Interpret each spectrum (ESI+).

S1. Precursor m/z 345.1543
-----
55.019	15 <C3H3O+>
55.055	17 <C4H7+>
67.055	20 <C5H7+>
69.071	19 <C5H9+>
81.071	78 <C6H9+>
91.055	31 <C7H7+>
93.070	15 <C7H9+>
95.086	21 <C7H11+>
99.008	16 <C4H3O3+>
105.070	37 <C8H9+>
107.086	15 <C8H11+>
111.044	16 <C6H7O2+>
119.086	39 <C9H11+>
121.101	22 <C9H13+>
123.117	24 <C9H15+>
147.117	100 <C11H15+>
165.127	81 <C11H17O+>
327.147	14
-----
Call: Best ion formula, uncertain: C16H25O8+. Collision energy 27.5.

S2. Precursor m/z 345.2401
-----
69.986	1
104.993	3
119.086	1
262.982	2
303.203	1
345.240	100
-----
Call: Unknown. Collision energy 27.5.

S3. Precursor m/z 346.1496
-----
61.029	11 <C2H5O2+>
69.034	23 <C4H5O+>
81.034	8 <C5H5O+>
85.029	100 <C4H5O2+>
86.097	22
97.029	23 <C5H5O2+>
107.049	71 <C7H7O+>
109.029	8 <C6H5O2+>
110.072	29
120.081	20
127.039	19 <C6H7O3+>
145.050	33 <C6H9O4+>
149.060	20 <C9H9O2+>
163.060	6 <C6H11O5+>
167.070	9 <C9H11O3+>
180.086	11 <C6H14NO5+>
199.181	7
215.071	7 <C13H11O3+>
-----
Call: The ion is C15H24NO8+. Class: Organooxygen compounds. Collision energy 27.5.

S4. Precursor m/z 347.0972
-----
53.039	18 <C4H5+>
55.019	16 <C3H3O+>
68.998	12 <C3HO2+>
69.034	52 <C4H5O+>
71.050	28 <C4H7O+>
73.029	14 <C3H5O2+>
81.034	65 <C5H5O+>
85.029	100 <C4H5O2+>
87.008	50 <C3H3O3+>
97.029	50 <C5H5O2+>
99.045	52 <C5H7O2+>
105.019	19 <C3H5O4+>
109.029	64 <C6H5O2+>
127.039	91 <C6H7O3+>
145.049	35 <C6H9O4+>
159.029	26 <C6H7O5+>
213.039	24 <C9H9O6+>
231.050	10 <C9H11O7+>
-----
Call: The ion is C14H19O10+. Collision energy 27.5.

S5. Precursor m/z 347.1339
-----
53.039	3
79.055	19 <C6H7+>
81.034	55 <C5H5O+>
83.050	4 <C5H7O+>
91.055	10 <C7H7+>
93.070	23 <C7H9+>
95.050	13 <C6H7O+>
97.065	11 <C6H9O+>
103.055	3
105.045	3
107.050	17 <C7H7O+>
109.029	12 <C6H5O2+>
121.065	45 <C8H9O+>
125.060	13 <C7H9O2+>
139.075	8 <C8H11O2+>
149.060	57 <C9H9O2+>
167.070	100 <C9H11O3+>
168.074	3
-----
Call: Likely formula C15H22O9 ([M+H]+, ion C15H23O9+). Collision energy 27.5.

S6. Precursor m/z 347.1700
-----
57.034	7 <C3H5O+>
75.045	7 <C3H7O2+>
79.055	11 <C6H7+>
81.071	17 <C6H9+>
85.029	10 <C4H5O2+>
91.055	14 <C7H7+>
93.070	71 <C7H9+>
95.050	9 <C6H7O+>
95.086	11 <C7H11+>
105.070	11 <C8H9+>
111.081	8 <C7H11O+>
121.101	100 <C9H13+>
123.117	9 <C9H15+>
139.112	17 <C9H15O+>
149.097	7 <C10H13O+>
163.039	8 <C9H7O3+>
167.107	20 <C10H15O2+>
347.167	43 <C16H27O8+ (precursor)>
-----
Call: Likely formula C16H26O8 ([M+H]+, ion C16H27O8+). Collision energy 27.5.

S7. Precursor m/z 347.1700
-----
57.034	7 <C3H5O+>
75.045	7 <C3H7O2+>
79.055	11 <C6H7+>
81.071	17 <C6H9+>
85.029	10 <C4H5O2+>
91.055	14 <C7H7+>
93.070	71 <C7H9+>
95.050	9 <C6H7O+>
95.086	11 <C7H11+>
105.070	11 <C8H9+>
111.081	8 <C7H11O+>
121.101	100 <C9H13+>
123.117	9 <C9H15+>
139.112	17 <C9H15O+>
149.097	7 <C10H13O+>
163.039	8 <C9H7O3+>
167.107	20 <C10H15O2+>
347.167	43 <C16H27O8+ (precursor)>
-----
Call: Likely formula C16H26O8 ([M+H]+, ion C16H27O8+). Collision energy 27.5.

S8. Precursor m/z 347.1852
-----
57.034	9 <C3H5O+>
91.055	9 <C7H7+>
93.070	11 <C7H9+>
105.070	14 <C8H9+>
107.086	10 <C8H11+>
119.086	20 <C9H11+>
121.101	17 <C9H13+>
133.101	16 <C10H13+>
145.101	17 <C11H13+>
157.101	9 <C12H13+>
159.117	10 <C12H15+>
163.112	17 <C11H15O+>
171.117	10 <C13H15+>
173.132	9 <C13H17+>
197.132	9 <C15H17+>
211.148	12 <C16H19+>
329.174	18
347.185	100 <C20H27O5+ (precursor)>
-----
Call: The ion is C20H27O5+. Collision energy 27.5.

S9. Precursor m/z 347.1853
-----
55.019	37 <C3H3O+>
57.034	29 <C3H5O+>
67.055	31 <C5H7+>
83.050	51 <C5H7O+>
95.050	25 <C6H7O+>
105.070	26 <C8H9+>
107.086	29 <C8H11+>
109.065	23 <C7H9O+>
109.102	24 <C8H13+>
111.044	80 <C6H7O2+>
119.086	33 <C9H11+>
133.101	25 <C10H13+>
139.039	86 <C7H7O3+>
145.101	24 <C11H13+>
191.143	28 <C13H19O+>
209.154	40 <C13H21O2+>
329.174	44 <C20H25O4+>
347.185	100 <C20H27O5+ (precursor)>
-----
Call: The ion is C20H27O5+. Collision energy 27.5.

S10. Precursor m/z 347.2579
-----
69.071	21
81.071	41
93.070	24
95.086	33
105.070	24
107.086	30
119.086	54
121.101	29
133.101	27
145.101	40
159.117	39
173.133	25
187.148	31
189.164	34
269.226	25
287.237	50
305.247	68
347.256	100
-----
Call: No confident match or formula. Collision energy 27.5.

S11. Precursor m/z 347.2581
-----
55.055	38 <C4H7+>
67.055	46 <C5H7+>
69.071	55 <C5H9+>
81.071	91 <C6H9+>
93.070	45 <C7H9+>
95.086	100 <C7H11+>
105.071	47 <C8H9+>
107.086	40 <C8H11+>
109.102	50 <C8H13+>
119.086	64 <C9H11+>
121.102	42 <C9H13+>
133.101	49 <C10H13+>
147.117	45 <C11H15+>
161.133	47 <C12H17+>
173.132	41 <C13H17+>
269.227	72 <C20H29+>
287.237	45 <C20H31O+>
347.258	68 <C22H35O3+ (precursor)>
-----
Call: The ion is best explained as C22H35O3+. Collision energy 27.5.

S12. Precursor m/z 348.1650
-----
69.034	5 <C4H5O+>
79.055	3 <C6H7+>
81.034	3 <C5H5O+>
85.029	14 <C4H5O2+>
91.055	18 <C7H7+>
95.050	3 <C6H7O+>
97.029	4 <C5H5O2+>
103.055	3 <C8H7+>
105.070	27 <C8H9+>
119.049	13
123.081	25 <C8H11O+>
127.039	2 <C6H7O3+>
133.065	62 <C9H9O+>
136.062	3
145.050	3 <C6H9O4+>
151.075	100 <C9H11O2+>
153.091	4
169.086	8 <C9H13O3+>
-----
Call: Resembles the [M+NH4]+ spectrum of [(2S,3R,4S,5S,6R)-3,4,5-trihydroxy-6-(hydroxymethyl)oxan-2-yl] (2E,6E)-8-hydroxy-2,6-dimethylocta-2,6-dienoate (CC(=CCO)CCC=C(C)C(=O)OC1OC(CO)C(O)C(O)C1O, m/z 364.1966); the precursor differs by -CH4. 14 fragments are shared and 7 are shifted. So [M+NH4]+ of C15H22O8. The link is tentative. Collision energy 27.5.

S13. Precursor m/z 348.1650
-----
55.018	1 <C3H3O+>
55.055	2
67.055	13 <C5H7+>
69.034	1 <C4H5O+>
79.054	1
81.071	2 <C6H9+>
85.029	2 <C4H5O2+>
93.070	4
95.086	39 <C7H11+>
105.070	6
121.065	3
123.081	100 <C8H11O+>
124.084	2
126.910	1
133.065	9
136.062	4
151.075	48 <C9H11O2+>
-----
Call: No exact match. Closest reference: 3-[4-[(2S,3R,4S,5S,6R)-3,4,5-trihydroxy-6-(hydroxymethyl)oxan-2-yl]oxyphenyl]prop-2-enoic acid, O=C(O)C=Cc1ccc(OC2OC(CO)C(O)C(O)C2O)cc1 ([M+NH4]+ 344.1340), shifted by +4.0313 (+H4). (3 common, 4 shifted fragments) That gives C15H22O8 ([M+NH4]+). The formula is firmer than the structure. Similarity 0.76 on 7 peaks. Collision energy 27.5.

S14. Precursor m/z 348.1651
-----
67.055	3
79.055	2
81.034	7 <C5H5O+>
81.070	2
85.029	5 <C4H5O2+>
91.055	1
93.070	3
94.042	2
95.086	9 <C7H11+>
105.070	9 <C8H9+>
109.065	2
121.101	3
123.081	8 <C8H11O+>
133.065	22 <C9H9O+>
136.061	2
151.075	100 <C9H11O2+>
152.079	4
243.114	2
-----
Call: Likely formula C15H22O8 ([M+NH4]+, ion C15H26NO8+). Collision energy 27.5.

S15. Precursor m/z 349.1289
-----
54.930	1
91.055	1
135.081	1
163.039	1
214.124	1
228.140	1
229.141	1
256.749	1
273.112	1
290.102	1
291.124	3 <C16H19O5+>
331.118	37 <C18H19O6+>
332.121	2
349.129	100 <C18H21O7+ (precursor)>
-----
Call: C18H21O7+ fits the precursor and fragments; [M+H]+ of C18H20O7. Structure not assigned. Collision energy 27.5.

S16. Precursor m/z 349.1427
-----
57.034	10 <C3H5O+>
58.996	13 <C2H3S+>
76.022	11 <C2H6NS+>
79.055	13 <C6H7+>
81.071	100 <C6H9+>
84.045	75 <C4H6NO+>
86.007	8 <C3H4NS+>
86.991	13 <C3H3OS+>
87.027	43 <C4H7S+>
99.081	13 <C6H11O+>
105.001	14 <C3H5O2S+>
122.027	55 <C3H8NO2S+>
130.050	11 <C5H8NO3+>
132.011	15 <C4H6NO2S+>
159.047	17 <C7H11O2S+>
202.090	75 <C9H16NO2S+>
203.074	25 <C9H15O3S+>
220.100	12 <C9H18NO3S+>
-----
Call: Likely formula C14H24N2O6S ([M+H]+, ion C14H25N2O6S+). Class: Carboxylic acids and derivatives. Collision energy 27.5.

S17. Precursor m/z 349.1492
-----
67.055	12 <C5H7+>
69.034	5 <C4H5O+>
79.055	11 <C6H7+>
81.034	5 <C5H5O+>
81.070	19 <C6H9+>
83.050	14 <C5H7O+>
90.862	4
93.071	10 <C7H9+>
95.086	39 <C7H11+>
105.070	26 <C8H9+>
108.057	4
109.065	7 <C7H9O+>
111.044	4 <C6H7O2+>
123.081	100 <C8H11O+>
125.060	8 <C7H9O2+>
133.065	13 <C9H9O+>
151.075	94 <C9H11O2+>
169.086	9 <C9H13O3+>
-----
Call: Likely formula C15H24O9 ([M+H]+, ion C15H25O9+). Collision energy 27.5.
Candidates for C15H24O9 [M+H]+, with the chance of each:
Ajugol, CC1(O)CC(O)C2C=COC(OC3OC(CO)C(O)C(O)C3O)C21: 0.36
CC1=COC(OC2OC(CO)C(O)C(O)C2O)C2C(O)CC(O)C12: 0.13
something else: 0.51

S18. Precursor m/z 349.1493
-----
67.055	11 <C5H7+>
69.034	6 <C4H5O+>
79.055	13 <C6H7+>
81.034	8 <C5H5O+>
81.071	23 <C6H9+>
83.050	13 <C5H7O+>
93.070	12 <C7H9+>
95.086	36 <C7H11+>
105.070	27 <C8H9+>
109.065	7 <C7H9O+>
123.081	100 <C8H11O+>
125.060	8 <C7H9O2+>
133.065	10 <C9H9O+>
147.045	5 <C9H7O2+>
151.075	96 <C9H11O2+>
152.079	7
169.086	8 <C9H13O3+>
203.053	8
-----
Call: Likely formula C15H24O9 ([M+H]+, ion C15H25O9+). Collision energy 27.5.
Candidates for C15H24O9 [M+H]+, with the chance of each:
Ajugol, CC1(O)CC(O)C2C=COC(OC3OC(CO)C(O)C(O)C3O)C21: 0.36
CC1=COC(OC2OC(CO)C(O)C(O)C2O)C2C(O)CC(O)C12: 0.13
something else: 0.51

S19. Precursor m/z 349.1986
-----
67.055	1 <C5H7+>
79.055	1 <C6H7+>
81.034	1 <C5H5O+>
81.070	1 <C6H9+>
91.055	1 <C7H7+>
93.070	1 <C7H9+>
95.086	1 <C7H11+>
105.070	1 <C8H9+>
119.086	1 <C9H11+>
121.101	1 <C9H13+>
131.085	1 <C10H11+>
133.101	1 <C10H13+>
137.057	2 <C6H10NaO2+>
145.101	1 <C11H13+>
225.110	1 <C10H18NaO4+>
261.146	2 <C14H22NaO3+>
331.188	1 <C18H28NaO4+>
349.198	100 <C18H30NaO5+ (precursor)>
-----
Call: Likely formula C18H30O5 ([M+Na]+, ion C18H30NaO5+). Collision energy 27.5.

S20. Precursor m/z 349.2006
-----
57.034	47 <C3H5O+>
67.055	62 <C5H7+>
79.055	44 <C6H7+>
81.034	100 <C5H5O+>
81.071	53 <C6H9+>
91.055	54 <C7H7+>
93.070	43 <C7H9+>
95.050	91 <C6H7O+>
95.086	32 <C7H11+>
105.070	64 <C8H9+>
107.086	52 <C8H11+>
119.086	43 <C9H11+>
131.086	33 <C10H11+>
133.101	41 <C10H13+>
145.065	28 <C10H9O+>
145.101	35 <C11H13+>
275.200	33 <C18H27O2+>
313.179	34
-----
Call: Likely formula C20H28O5 ([M+H]+, ion C20H29O5+). Collision energy 27.5.

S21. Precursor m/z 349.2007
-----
93.070	7 <C7H9+>
95.086	4 <C7H11+>
105.070	5 <C8H9+>
107.086	4 <C8H11+>
121.101	17 <C9H13+>
135.044	4 <C8H7O2+>
136.062	7
163.039	23 <C9H7O3+>
165.055	77 <C9H9O3+>
177.054	77 <C10H9O3+>
191.070	41 <C11H11O3+>
195.065	4 <C10H11O4+>
212.083	4
227.107	5
303.159	22 <C18H23O4+>
331.190	100 <C20H27O4+>
332.191	6
349.201	96 <C20H29O5+ (precursor)>
-----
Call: The ion is C20H29O5+. Collision energy 27.5.

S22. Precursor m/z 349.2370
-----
55.055	24 <C4H7+>
67.055	51 <C5H7+>
69.071	24 <C5H9+>
79.055	44 <C6H7+>
81.071	41 <C6H9+>
91.055	45 <C7H7+>
93.070	40 <C7H9+>
95.086	28 <C7H11+>
105.070	55 <C8H9+>
107.086	36 <C8H11+>
119.086	34 <C9H11+>
131.085	27 <C10H11+>
133.101	36 <C10H13+>
145.101	57 <C11H13+>
159.117	25 <C12H15+>
257.190	36 <C18H25O+>
275.200	44 <C18H27O2+>
349.237	100 <C21H33O4+ (precursor)>
-----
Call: The ion is C21H33O4+. Collision energy 27.5.
Candidates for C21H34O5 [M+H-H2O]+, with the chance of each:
CCC=CCC1C(=O)C=CC1CCCCCCCC(=O)OCC(O)CO: 0.38
something else: 0.62

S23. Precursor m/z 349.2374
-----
57.034	42 <C3H5O+>
67.055	39 <C5H7+>
79.055	37 <C6H7+>
81.071	36 <C6H9+>
91.055	45 <C7H7+>
93.070	41 <C7H9+>
95.086	33 <C7H11+>
105.070	32 <C8H9+>
107.086	21 <C8H11+>
117.070	18 <C9H9+>
119.086	31 <C9H11+>
121.101	15 <C9H13+>
131.086	24 <C10H11+>
133.101	22 <C10H13+>
145.101	13 <C11H13+>
219.174	100 <C15H23O+>
275.200	15 <C18H27O2+>
349.237	19 <C21H33O4+ (precursor)>
-----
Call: The ion is C21H33O4+. Collision energy 27.5.

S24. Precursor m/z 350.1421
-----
73.011	2 <C3H5S+>
188.107	2 <C12H14NO+>
198.091	2 <C13H12NO+>
206.118	2 <C12H16NO2+>
212.107	3 <C14H14NO+>
214.123	8 <C14H16NO+>
216.102	3 <C13H14NO2+>
228.138	15 <C15H18NO+>
230.117	23 <C14H16NO2+>
231.125	5 <C14H17NO2+•>
232.133	7 <C14H18NO2+>
246.149	8 <C15H20NO2+>
272.164	2 <C17H22NO2+>
276.068	3 <C14H14NO3S+>
278.121	2 <C15H20NO2S+>
294.079	2 <C14H16NO4S+>
306.152	11 <C17H24NO2S+>
350.142	100 <C18H24NO4S+ (precursor)>
-----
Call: Likely formula C18H23NO4S ([M+H]+, ion C18H24NO4S+). Collision energy 27.5.

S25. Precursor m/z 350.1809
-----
67.055	5
69.034	3
79.055	12 <C6H7+>
81.034	6 <C5H5O+>
85.029	13
93.071	28 <C7H9+>
95.050	8 <C6H7O+>
99.038	4
107.086	20 <C8H11+>
109.102	8 <C8H13+>
111.081	7 <C7H11O+>
117.070	11 <C9H9+>
125.096	13 <C8H13O+>
135.080	41 <C9H11O+>
153.091	100 <C9H13O2+>
171.101	67 <C9H15O3+>
189.112	5
313.677	4
-----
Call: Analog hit: Deoxyloganic acid (Not validated) | CC1CCC2C(C(=O)O)=COC(OC3OC(CO)C(O)C(O)C3O)C12 | [M+NH4]+ | delta -27.9949 | -CO. (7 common, 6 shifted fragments) Ion C15H28NO8+, neutral C15H24O8. The scaffold is a hypothesis. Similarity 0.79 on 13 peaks. Collision energy 27.5.

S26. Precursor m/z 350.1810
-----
55.019	7 <C3H3O+>
67.055	9 <C5H7+>
79.055	10 <C6H7+>
81.071	7 <C6H9+>
85.029	12
93.070	26 <C7H9+>
95.050	9 <C6H7O+>
107.086	23 <C8H11+>
109.102	10 <C8H13+>
111.081	7 <C7H11O+>
117.070	13 <C9H9+>
125.096	14 <C8H13O+>
134.060	5
135.080	36 <C9H11O+>
152.070	6
153.091	100 <C9H13O2+>
171.102	76 <C9H15O3+>
332.119	7
-----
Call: Level 3: related to the [M+NH4]+ ion of Deoxyloganic acid (Not validated), CC1CCC2C(C(=O)O)=COC(OC3OC(CO)C(O)C(O)C3O)C12, with -CO (-27.9949 Da). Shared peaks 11, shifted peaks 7. Formula C15H24O8, [M+NH4]+. Treat the relationship as a lead only. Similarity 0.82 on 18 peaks. Collision energy 27.5.

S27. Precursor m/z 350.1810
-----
79.055	11 <C6H7+>
81.071	61 <C6H9+>
82.074	12
84.045	19
85.029	23 <C4H5O2+>
87.027	14
91.055	9 <C7H7+>
93.070	100 <C7H9+>
107.086	25 <C8H11+>
109.065	29 <C7H9O+>
122.027	11
135.081	43 <C9H11O+>
145.050	8 <C6H9O4+>
153.091	79 <C9H13O2+>
180.087	9 <C6H14NO5+>
198.097	14 <C6H16NO6+>
202.090	9
203.092	19 <C9H15O5+>
-----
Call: Likely formula C15H24O8 ([M+NH4]+, ion C15H28NO8+). Collision energy 27.5.

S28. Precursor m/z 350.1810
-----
70.066	15
79.055	13 <C6H7+>
81.071	45 <C6H9+>
85.029	20 <C4H5O2+>
91.055	12 <C7H7+>
93.070	96 <C7H9+>
107.086	29 <C8H11+>
109.065	30 <C7H9O+>
117.034	7 <C8H5O+>
127.039	9 <C6H7O3+>
135.081	100 <C9H11O+>
145.029	18 <C9H5O2+>
145.049	8 <C6H9O4+>
153.091	71 <C9H13O2+>
170.064	14
177.055	20 <C10H9O3+>
203.053	12
204.056	12
-----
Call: Likely formula C15H24O8 ([M+NH4]+, ion C15H28NO8+). Collision energy 27.5.
Candidates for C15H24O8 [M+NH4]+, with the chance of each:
CC1(O)CCC2C=COC(OC3OC(CO)C(O)C(O)C3O)C21: 0.12
something else: 0.88

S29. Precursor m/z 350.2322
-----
67.055	50 <C5H7+>
79.055	47 <C6H7+>
81.034	50 <C5H5O+>
81.071	46 <C6H9+>
91.055	39 <C7H7+>
93.070	62 <C7H9+>
95.050	65 <C6H7O+>
105.070	52 <C8H9+>
107.086	48 <C8H11+>
109.065	42 <C7H9O+>
119.086	55 <C9H11+>
121.101	98 <C9H13+>
133.101	42 <C10H13+>
163.112	69 <C11H15O+>
259.206	41 <C18H27O+>
297.185	43 <C20H25O2+>
315.195	100 <C20H27O3+>
333.206	84 <C20H29O4+>
-----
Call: Likely formula C20H28O4 ([M+NH4]+, ion C20H32NO4+). Collision energy 27.5.

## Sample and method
Organism listed for the study: Leonurus japonicus
MS platform: Q Exactive
Data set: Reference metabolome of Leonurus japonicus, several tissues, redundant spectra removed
